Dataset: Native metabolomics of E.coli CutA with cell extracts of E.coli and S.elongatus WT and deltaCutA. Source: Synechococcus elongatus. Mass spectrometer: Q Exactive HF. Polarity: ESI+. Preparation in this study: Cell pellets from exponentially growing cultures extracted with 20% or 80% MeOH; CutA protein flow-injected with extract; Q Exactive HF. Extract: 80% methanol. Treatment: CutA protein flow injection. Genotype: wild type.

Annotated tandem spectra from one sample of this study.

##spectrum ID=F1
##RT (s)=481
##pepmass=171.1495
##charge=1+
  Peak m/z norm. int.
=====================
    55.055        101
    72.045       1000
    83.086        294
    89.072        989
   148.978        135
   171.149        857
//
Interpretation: Likely formula C9H18N2O ([M+H]+, ion C9H19N2O+).
Structure candidates for C9H18N2O [M+H]+, most likely first: 28% 3-Cyclohexyl-1,1-dimethylurea, CN(C)C(=O)NC1CCCCC1; 72% none of these

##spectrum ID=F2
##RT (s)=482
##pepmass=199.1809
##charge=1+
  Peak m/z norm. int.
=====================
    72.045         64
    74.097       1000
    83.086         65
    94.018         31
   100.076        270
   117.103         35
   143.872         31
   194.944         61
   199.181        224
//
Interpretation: Likely formula C11H22N2O ([M+H]+, ion C11H23N2O+). Class: Organic carbonic acids and derivatives.
Structure candidates for C11H22N2O [M+H]+, most likely first: 20% 3-cyclohexyl-1,1-diethylurea, CCN(CC)C(=O)NC1CCCCC1; 80% none of these

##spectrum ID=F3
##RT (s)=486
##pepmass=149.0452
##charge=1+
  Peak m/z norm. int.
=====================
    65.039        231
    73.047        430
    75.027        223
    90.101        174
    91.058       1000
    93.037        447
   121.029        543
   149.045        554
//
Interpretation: Not annotated.
